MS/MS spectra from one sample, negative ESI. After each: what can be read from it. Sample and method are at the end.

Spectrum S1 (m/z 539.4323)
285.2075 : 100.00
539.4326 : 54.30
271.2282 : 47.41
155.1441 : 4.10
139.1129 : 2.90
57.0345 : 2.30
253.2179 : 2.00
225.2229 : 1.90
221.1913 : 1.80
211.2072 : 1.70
Composition C32H59O6-; not identified further. Collision energy 27.5.
Peaks:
155.1441 C10H19O-
271.2282 C16H31O3-
285.2075 C16H29O4-
539.4326 C32H59O6- precursor

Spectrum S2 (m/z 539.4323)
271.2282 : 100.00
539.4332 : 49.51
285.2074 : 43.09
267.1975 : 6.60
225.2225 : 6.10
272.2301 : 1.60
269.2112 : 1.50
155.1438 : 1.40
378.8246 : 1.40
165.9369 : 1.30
Composition C32H59O6-; not identified further. Collision energy 27.5.
Peaks:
225.2225 C15H29O-
267.1975 C16H27O3-
271.2282 C16H31O3-
285.2074 C16H29O4-
539.4332 C32H59O6- precursor

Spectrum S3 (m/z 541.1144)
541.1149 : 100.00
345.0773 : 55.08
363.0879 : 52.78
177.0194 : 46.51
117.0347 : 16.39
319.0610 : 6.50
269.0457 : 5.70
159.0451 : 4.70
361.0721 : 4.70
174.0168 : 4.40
Composition C30H21O10-; not identified further. Collision energy 27.5.
Peaks:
117.0347 C8H5O-
159.0451 C10H7O2-
177.0194 C9H5O4-
269.0457 C15H9O5-
319.0610 C19H11O5-
345.0773 C21H13O5-
361.0721 C21H13O6-
363.0879 C21H15O6-
541.1149 C30H21O10- precursor

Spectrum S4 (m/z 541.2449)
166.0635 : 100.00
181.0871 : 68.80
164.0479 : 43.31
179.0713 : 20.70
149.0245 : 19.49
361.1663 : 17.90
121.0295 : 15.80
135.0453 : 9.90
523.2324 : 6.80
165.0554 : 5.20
Tentative composition C30H37O9-. Collision energy 27.5.
Peaks:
121.0295 C7H5O2-
135.0453 C8H7O2-
149.0245 C8H5O3-
164.0479 C9H8O3-•
165.0554 C9H9O3-
166.0635 C9H10O3-•
179.0713 C10H11O3-
181.0871 C10H13O3-
361.1663 C20H25O6-
523.2324 C30H35O8- loss of H2O

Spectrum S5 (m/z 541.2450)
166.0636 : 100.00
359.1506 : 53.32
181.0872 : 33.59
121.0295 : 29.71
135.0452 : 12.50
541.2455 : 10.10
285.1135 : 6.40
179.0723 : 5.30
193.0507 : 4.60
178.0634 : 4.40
Tentative composition C30H37O9-. Collision energy 27.5.
Peaks:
121.0295 C7H5O2-
135.0452 C8H7O2-
166.0636 C9H10O3-•
179.0723 C10H11O3-
181.0872 C10H13O3-
193.0507 C10H9O4-
285.1135 C17H17O4-
359.1506 C20H23O6-
541.2455 C30H37O9- precursor

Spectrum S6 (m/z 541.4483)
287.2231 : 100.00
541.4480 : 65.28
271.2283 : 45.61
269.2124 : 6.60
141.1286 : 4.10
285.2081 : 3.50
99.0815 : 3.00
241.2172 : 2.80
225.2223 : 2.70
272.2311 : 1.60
Likely formula C32H62O6 ([M-H]-, ion C32H61O6-). Class: Fatty Acyls. Collision energy 27.5.
Peaks:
141.1286 C9H17O-
269.2124 C16H29O3-
271.2283 C16H31O3-
287.2231 C16H31O4-
541.4480 C32H61O6- precursor
Ranked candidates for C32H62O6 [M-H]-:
16-hydroxy-10-(16-hydroxyhexadecanoyloxy)hexadecanoic acid, O=C(O)CCCCCCCCC(CCCCCCO)OC(=O)CCCCCCCCCCCCCCCO, p=0.21
CCCCCCC(CCCCCCCCC(=O)O)OC(=O)CCCCCCCCC(O)CCCCCCO (in silico), p=0.03
other, p=0.76

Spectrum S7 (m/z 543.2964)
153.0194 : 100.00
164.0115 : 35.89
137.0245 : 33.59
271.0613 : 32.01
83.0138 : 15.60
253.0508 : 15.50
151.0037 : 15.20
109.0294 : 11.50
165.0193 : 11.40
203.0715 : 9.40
Tentative composition C31H43O8-. Collision energy 27.5.
Peaks:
83.0138 C4H3O2-
109.0294 C6H5O2-
137.0245 C7H5O3-
153.0194 C7H5O4-
165.0193 C8H5O4-
203.0715 C12H11O3-
253.0508 C15H9O4-
271.0613 C15H11O5-

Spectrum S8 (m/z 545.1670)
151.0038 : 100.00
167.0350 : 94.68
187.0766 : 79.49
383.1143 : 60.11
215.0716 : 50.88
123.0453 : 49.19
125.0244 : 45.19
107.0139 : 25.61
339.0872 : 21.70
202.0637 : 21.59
Likely formula C27H30O12 ([M-H]-, ion C27H29O12-). Collision energy 27.5.
Peaks:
123.0453 C7H7O2-
125.0244 C6H5O3-
167.0350 C8H7O4-
187.0766 C12H11O2-
202.0637 C12H10O3-•
215.0716 C13H11O3-
339.0872 C19H15O6-
383.1143 C21H19O7-

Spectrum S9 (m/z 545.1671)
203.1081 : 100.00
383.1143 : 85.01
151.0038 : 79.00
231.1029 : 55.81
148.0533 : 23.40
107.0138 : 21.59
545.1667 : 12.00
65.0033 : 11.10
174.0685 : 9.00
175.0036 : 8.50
Likely formula C27H30O12 ([M-H]-, ion C27H29O12-). Class: Flavonoids. Collision energy 27.5.
Peaks:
65.0033 C4HO-
148.0533 C9H8O2-•
203.1081 C13H15O2-
231.1029 C14H15O3-
383.1143 C21H19O7-
545.1667 C27H29O12- precursor

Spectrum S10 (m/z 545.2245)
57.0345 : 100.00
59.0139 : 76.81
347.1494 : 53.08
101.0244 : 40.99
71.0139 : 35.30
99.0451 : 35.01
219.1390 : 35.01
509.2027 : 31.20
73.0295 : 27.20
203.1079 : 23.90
Composition C25H37O13-; not identified further. Collision energy 27.5.
Peaks:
57.0345 C3H5O-
59.0139 C2H3O2-
71.0139 C3H3O2-
73.0295 C3H5O2-
99.0451 C5H7O2-
101.0244 C4H5O3-
203.1079 C13H15O2-
219.1390 C14H19O2-
347.1494 C19H23O6-
509.2027 C25H33O11- loss of 2 H2O

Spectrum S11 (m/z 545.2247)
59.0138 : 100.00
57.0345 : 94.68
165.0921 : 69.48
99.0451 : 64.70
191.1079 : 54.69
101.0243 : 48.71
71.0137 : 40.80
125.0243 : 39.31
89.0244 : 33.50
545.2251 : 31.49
Composition C25H37O13-; not identified further. Collision energy 27.5.
Peaks:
57.0345 C3H5O-
59.0138 C2H3O2-
71.0137 C3H3O2-
89.0244 C3H5O3-
99.0451 C5H7O2-
101.0243 C4H5O3-
125.0243 C6H5O3-
165.0921 C10H13O2-
191.1079 C12H15O2-
545.2251 C25H37O13- precursor

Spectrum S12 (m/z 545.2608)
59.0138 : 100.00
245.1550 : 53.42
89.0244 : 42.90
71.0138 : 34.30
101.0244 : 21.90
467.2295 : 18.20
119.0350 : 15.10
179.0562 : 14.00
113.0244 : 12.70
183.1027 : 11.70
Composition C26H41O12-; not identified further. Collision energy 27.5.
Peaks:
59.0138 C2H3O2-
71.0138 C3H3O2-
89.0244 C3H5O3-
101.0244 C4H5O3-
113.0244 C5H5O3-
119.0350 C4H7O4-
179.0562 C6H11O6-
183.1027 C10H15O3-
245.1550 C16H21O2-
467.2295 C24H35O9- loss of C2H6O3

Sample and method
Source given for the study: Cycas revoluta
Mass spectrometer: Q Exactive
Project: Reference metabolome of Cycas revoluta, several tissues, redundant spectra removed
